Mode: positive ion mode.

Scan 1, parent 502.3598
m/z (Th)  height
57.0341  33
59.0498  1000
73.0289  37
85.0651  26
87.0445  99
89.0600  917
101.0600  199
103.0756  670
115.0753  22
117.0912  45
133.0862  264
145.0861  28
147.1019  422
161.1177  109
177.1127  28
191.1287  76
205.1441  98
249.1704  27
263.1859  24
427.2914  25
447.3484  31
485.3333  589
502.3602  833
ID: Likely formula C23H48O10 ([M+NH4]+, ion C23H52NO10+). Likely class: Organooxygen compounds. Estimated probability 0.97. RT = 4.6 min.
Candidates for C23H48O10 [M+NH4]+, with the chance of each: CCCCOCCOCCOCCOCCOCCOCCOCCOCCOCCOC 20% | not listed 80%
Annotated peaks: 502.3602 = C23H52NO10+ precursor | 485.3333 = C23H49O10+ loss of NH3 | 205.1441 = C10H21O4+ | 191.1287 = C9H19O4+ | 161.1177 = C8H17O3+ | 147.1019 = C7H15O3+ | 133.0862 = C6H13O3+ | 117.0912 = C6H13O2+ | 103.0756 = C5H11O2+ | 101.0600 = C5H9O2+ | 89.0600 = C4H9O2+ | 87.0445 = C4H7O2+ | 59.0498 = C3H7O+

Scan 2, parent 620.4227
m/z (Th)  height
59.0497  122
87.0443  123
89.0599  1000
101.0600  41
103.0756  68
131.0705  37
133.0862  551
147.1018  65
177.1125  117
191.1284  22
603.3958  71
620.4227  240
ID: Likely formula C28H58O13 ([M+NH4]+, ion C28H62NO13+). Likely class: Organooxygen compounds. Estimated probability 0.97. RT = 4.7 min.
Annotated peaks: 620.4227 = C28H62NO13+ precursor | 603.3958 = C28H59O13+ loss of NH3 | 177.1125 = C8H17O4+ | 147.1018 = C7H15O3+ | 133.0862 = C6H13O3+ | 103.0756 = C5H11O2+ | 101.0600 = C5H9O2+ | 89.0599 = C4H9O2+ | 87.0443 = C4H7O2+ | 59.0497 = C3H7O+

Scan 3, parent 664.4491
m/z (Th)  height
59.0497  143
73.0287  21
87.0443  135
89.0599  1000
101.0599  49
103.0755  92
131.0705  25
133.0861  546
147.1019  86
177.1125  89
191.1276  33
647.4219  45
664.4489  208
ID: Likely formula C30H62O14 ([M+NH4]+, ion C30H66NO14+). Estimated probability 0.97. RT = 4.7 min.
Annotated peaks: 664.4489 = C30H66NO14+ precursor | 647.4219 = C30H63O14+ loss of NH3 | 177.1125 = C8H17O4+ | 147.1019 = C7H15O3+ | 133.0861 = C6H13O3+ | 103.0755 = C5H11O2+ | 101.0599 = C5H9O2+ | 89.0599 = C4H9O2+ | 87.0443 = C4H7O2+ | 59.0497 = C3H7O+

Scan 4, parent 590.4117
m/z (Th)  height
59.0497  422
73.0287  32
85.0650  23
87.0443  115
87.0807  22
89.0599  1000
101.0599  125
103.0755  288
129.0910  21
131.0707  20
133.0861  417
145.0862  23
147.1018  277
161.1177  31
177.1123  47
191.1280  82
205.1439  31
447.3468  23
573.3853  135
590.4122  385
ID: Likely formula C27H56O12 ([M+NH4]+, ion C27H60NO12+). Estimated probability 0.97. RT = 4.8 min.
Annotated peaks: 590.4122 = C27H60NO12+ precursor | 573.3853 = C27H57O12+ loss of NH3 | 191.1280 = C9H19O4+ | 177.1123 = C8H17O4+ | 147.1018 = C7H15O3+ | 133.0861 = C6H13O3+ | 103.0755 = C5H11O2+ | 101.0599 = C5H9O2+ | 89.0599 = C4H9O2+ | 87.0443 = C4H7O2+ | 59.0497 = C3H7O+

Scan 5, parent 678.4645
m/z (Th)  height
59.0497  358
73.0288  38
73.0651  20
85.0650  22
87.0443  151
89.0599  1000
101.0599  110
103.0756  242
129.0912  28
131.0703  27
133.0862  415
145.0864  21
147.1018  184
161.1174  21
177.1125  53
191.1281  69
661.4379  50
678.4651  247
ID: Likely formula C31H64O14 ([M+NH4]+, ion C31H68NO14+). Likely class: Organooxygen compounds. Estimated probability 0.95. RT = 5.0 min.
Annotated peaks: 678.4651 = C31H68NO14+ precursor | 661.4379 = C31H65O14+ loss of NH3 | 191.1281 = C9H19O4+ | 177.1125 = C8H17O4+ | 147.1018 = C7H15O3+ | 133.0862 = C6H13O3+ | 103.0756 = C5H11O2+ | 101.0599 = C5H9O2+ | 89.0599 = C4H9O2+ | 87.0443 = C4H7O2+ | 59.0497 = C3H7O+

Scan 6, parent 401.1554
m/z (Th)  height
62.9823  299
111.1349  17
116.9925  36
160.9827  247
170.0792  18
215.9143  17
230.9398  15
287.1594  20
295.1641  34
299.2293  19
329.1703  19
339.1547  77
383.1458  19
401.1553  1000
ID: No annotation. RT = 9.0 min

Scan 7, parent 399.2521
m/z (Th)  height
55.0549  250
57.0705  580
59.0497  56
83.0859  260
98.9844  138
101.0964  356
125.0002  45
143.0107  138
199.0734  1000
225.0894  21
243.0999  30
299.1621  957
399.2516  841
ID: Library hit: Tri(butoxyethyl)phosphate; C18H39O7P; [M+H]+; O(CCOCCCC)P(=O)(OCCOCCCC)OCCOCCCC. RT = 9.4 min.
Annotated peaks: 399.2516 = C18H40O7P+ precursor | 299.1621 = C12H28O6P+ loss of C6H12O | 243.0999 = C8H20O6P+ loss of C10H20O | 225.0894 = C8H18O5P+ loss of C10H22O2 | 143.0107 = C2H8O5P+ | 125.0002 = C2H6O4P+ | 101.0964 = C6H13O+ | 98.9844 = H4O4P+ | 83.0859 = C6H11+ | 59.0497 = C3H7O+ | 57.0705 = C4H9+ | 55.0549 = C4H7+

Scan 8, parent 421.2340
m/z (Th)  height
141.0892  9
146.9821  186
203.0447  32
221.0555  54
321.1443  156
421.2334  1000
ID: Likely formula C18H39O7P ([M+Na]+, ion C18H39NaO7P+). Likely class: Organic phosphoric acids and derivatives. Estimated probability 1.00. RT = 9.4 min.
Candidates for C18H39O7P [M+Na]+, with the chance of each: Tri(butoxyethyl)phosphate, CCCCOCCOP(=O)(OCCOCCCC)OCCOCCCC 17% | not listed 83%
Annotated peaks: 421.2334 = C18H39NaO7P+ precursor | 321.1443 = C12H27NaO6P+ loss of C6H12O | 146.9821 = C2H5NaO4P+ | 141.0892 = C6H14NaO2+

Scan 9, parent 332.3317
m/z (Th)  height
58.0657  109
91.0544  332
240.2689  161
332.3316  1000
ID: Benzyl-dimethyl-tetradecylammonium, CCCCCCCCCCCCCC[N+](C)(C)Cc1ccccc1 or a close isomer (C23H42N, [M]+). Likely class: Benzene and substituted derivatives. Estimated probability 0.97. RT = 9.9 min.
Candidates for C23H42N [M]+, with the chance of each: Benzyl-dimethyl-tetradecylammonium, CCCCCCCCCCCCCC[N+](C)(C)Cc1ccccc1 97% | not listed 3%
Annotated peaks: 332.3316 = C23H42N+ precursor | 240.2689 = C16H34N+ loss of C7H8 | 91.0544 = C7H7+ | 58.0657 = C3H8N+

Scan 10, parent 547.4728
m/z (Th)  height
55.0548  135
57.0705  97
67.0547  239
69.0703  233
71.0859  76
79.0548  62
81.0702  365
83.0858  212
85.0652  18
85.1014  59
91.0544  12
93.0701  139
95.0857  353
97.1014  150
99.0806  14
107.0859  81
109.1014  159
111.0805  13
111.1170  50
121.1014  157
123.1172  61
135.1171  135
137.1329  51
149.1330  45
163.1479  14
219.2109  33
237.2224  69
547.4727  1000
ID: Likely formula C35H64O5 ([M+H-H2O]+, ion C35H63O4+). Estimated probability 0.95. RT = 9.9 min.
Annotated peaks: 547.4727 = C35H63O4+ precursor | 237.2224 = C16H29O+ | 219.2109 = C16H27+ | 149.1330 = C11H17+ | 137.1329 = C10H17+ | 135.1171 = C10H15+ | 123.1172 = C9H15+ | 121.1014 = C9H13+ | 111.1170 = C8H15+ | 109.1014 = C8H13+ | 107.0859 = C8H11+ | 97.1014 = C7H13+ | 95.0857 = C7H11+ | 93.0701 = C7H9+ | 85.1014 = C6H13+ | 85.0652 = C5H9O+ | 83.0858 = C6H11+ | 81.0702 = C6H9+ | 79.0548 = C6H7+ | 71.0859 = C5H11+ | 69.0703 = C5H9+ | 67.0547 = C5H7+ | 57.0705 = C4H9+ | 55.0548 = C4H7+

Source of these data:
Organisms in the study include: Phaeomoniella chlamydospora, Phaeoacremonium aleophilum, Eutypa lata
Mass spectrometer: Q Exactive
Material: fungal culture extract
Dataset: Fungal Siderophores
Tags: Wine, Fungus, Siderophore
